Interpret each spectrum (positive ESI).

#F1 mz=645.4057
Very strong (50-100%) at m/z 103.076 [C5H11O2+] 87.045 [C4H7O2+].
Strong (20-50%) at m/z 89.060 [C4H9O2+] 147.101 [C7H15O3+] 85.065 [C5H9O+] 129.091 [C7H13O2+].
Medium (5-20%) at m/z 133.086 117.091 [C6H13O2+] 173.117 [C9H17O3+] 104.079.
Weak (0-5%) at m/z 177.112 88.048.
Result: Composition C30H61O14+; not identified further. Retention 221 s.

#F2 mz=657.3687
Very strong (50-100%) at m/z 155.070 173.081.
Strong (20-50%) at m/z 89.060 [C4H9O2+] 261.133 [C12H21O6+] 217.107 [C10H17O5+] 111.044 [C6H7O2+] 133.086.
Medium (5-20%) at m/z 156.074 137.060 [C8H9O2+] 83.050 [C5H7O+] 87.045 [C4H7O2+] 305.159 [C14H25O7+] 199.096 [C10H15O4+] 127.075 [C7H11O2+].
Result: Composition C30H57O15+; not identified further. Retention 221 s.

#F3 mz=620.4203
Very strong (50-100%) at m/z 103.076 [C5H11O2+] 89.060 [C4H9O2+].
Strong (20-50%) at m/z 131.107 [C7H15O2+] 147.101 [C7H15O3+] 87.081 [C5H11O+].
Medium (5-20%) at m/z 133.086 620.421 [C28H62NO13+ (precursor)] 117.091 [C6H13O2+] 175.133 [C9H19O3+] 104.079 177.112 [C8H17O4+] 87.045 [C4H7O2+].
Weak (0-5%) at m/z 90.063 148.105.
Result: Likely formula C28H58O13 ([M+NH4]+, ion C28H62NO13+). Retention 225 s.
Possible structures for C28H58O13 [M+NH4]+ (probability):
  CCCOCCOCCOCCOCCOCCOCCOCCOCCOCCOCCOCCOCCOC 0.30
  COCCOCCOCCOCCOCCOCCOCCOCCOCCOCCOCCOCCOC(C)C 0.30
  not listed 0.40

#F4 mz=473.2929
Very strong (50-100%) at m/z 103.076 [C5H11O2+] 89.060 [C4H9O2+].
Strong (20-50%) at m/z 133.086 147.101 [C7H15O3+].
Medium (5-20%) at m/z 149.071 219.076 104.079 193.097 87.045 [C4H7O2+] 177.112 [C8H17O4+] 107.070 [C4H11O3+] 268.084.
Weak (0-5%) at m/z 90.064 123.092.
Result: Likely formula C21H44O11 ([M+H]+, ion C21H45O11+). Retention 221 s.
Possible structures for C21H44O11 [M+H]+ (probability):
  COCCOCCOCCOCCOCCOCCOCCOCCOCCOCCO 0.30
  not listed 0.70

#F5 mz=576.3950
Very strong (50-100%) at m/z 103.076 [C5H11O2+] 89.060 [C4H9O2+].
Strong (20-50%) at m/z 131.107 [C7H15O2+] 147.101 [C7H15O3+] 87.081 [C5H11O+].
Medium (5-20%) at m/z 576.395 [C26H58NO12+ (precursor)] 175.133 [C9H19O3+] 133.086 117.091 [C6H13O2+] 149.071 104.079 177.112 [C8H17O4+].
Weak (0-5%) at m/z 87.045 [C4H7O2+] 123.092.
Result: Likely formula C26H54O12 ([M+NH4]+, ion C26H58NO12+). Retention 222 s.
Possible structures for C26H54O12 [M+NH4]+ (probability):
  COCCOCCOCCOCCOCCOCCOCCOCCOCCOCCOCCOC(C)C 0.07
  CCCOCCOCCOCCOCCOCCOCCOCCOCCOCCOCCOCCOC 0.07
  not listed 0.86

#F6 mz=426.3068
Very strong (50-100%) at m/z 103.076 [C5H11O2+].
Strong (20-50%) at m/z 147.102 [C7H15O3+] 83.086 [C6H11+] 89.060 [C4H9O2+] 426.306 [C20H44NO8+ (precursor)] 193.061.
Medium (5-20%) at m/z 87.045 [C4H7O2+] 293.149 211.072 133.086 104.079 229.082 219.080 149.071.
Result: Composition C20H44NO8+; not identified further. Retention 226 s.

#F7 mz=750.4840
Very strong (50-100%) at m/z 103.076 [C5H11O2+] 87.045 [C4H7O2+].
Strong (20-50%) at m/z 89.060 [C4H9O2+] 147.101 [C7H15O3+] 129.091 [C7H13O2+] 85.065 [C5H9O+] 133.086.
Medium (5-20%) at m/z 117.091 [C6H13O2+] 173.117 [C9H17O3+] 750.484 [C34H72NO16+ (precursor)] 104.079.
Weak (0-5%) at m/z 177.112 [C8H17O4+] 161.117 88.048.
Result: Likely formula C34H68O16 ([M+NH4]+, ion C34H72NO16+). Retention 225 s.
Possible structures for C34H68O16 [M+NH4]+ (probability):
  C=CCOCCOCCOCCOCCOCCOCCOCCOCCOCCOCCOCCOCCOCCOCCOCCOC 0.44
  C=C(C)OCCOCCOCCOCCOCCOCCOCCOCCOCCOCCOCCOCCOCCOCCOCCOC (in silico) 0.03
  C=COCCCOCCOCCOCCOCCOCCOCCOCCOCCOCCOCCOCCOCCOCCOCCOC 0.03
  COCCOCCOCCOCCOCCOCCOCCOCCOCCOCCOCCOCCOCCOCCOC1CCCCO1 (in silico) 0.03
  not listed 0.47

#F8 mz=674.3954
Very strong (50-100%) at m/z 155.070 173.081.
Strong (20-50%) at m/z 89.060 [C4H9O2+] 261.133 [C12H21O6+] 217.107 [C10H17O5+] 133.086 111.044 [C6H7O2+].
Medium (5-20%) at m/z 305.159 [C14H25O7+] 137.060 [C8H9O2+] 156.074 87.045 [C4H7O2+] 199.096 [C10H15O4+] 674.395 [C30H60NO15+ (precursor)] 83.050 [C5H7O+].
Result: Likely formula C30H56O15 ([M+NH4]+, ion C30H60NO15+). Retention 221 s.

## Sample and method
Organism: Homo sapiens
MS platform: Q Exactive
Preparation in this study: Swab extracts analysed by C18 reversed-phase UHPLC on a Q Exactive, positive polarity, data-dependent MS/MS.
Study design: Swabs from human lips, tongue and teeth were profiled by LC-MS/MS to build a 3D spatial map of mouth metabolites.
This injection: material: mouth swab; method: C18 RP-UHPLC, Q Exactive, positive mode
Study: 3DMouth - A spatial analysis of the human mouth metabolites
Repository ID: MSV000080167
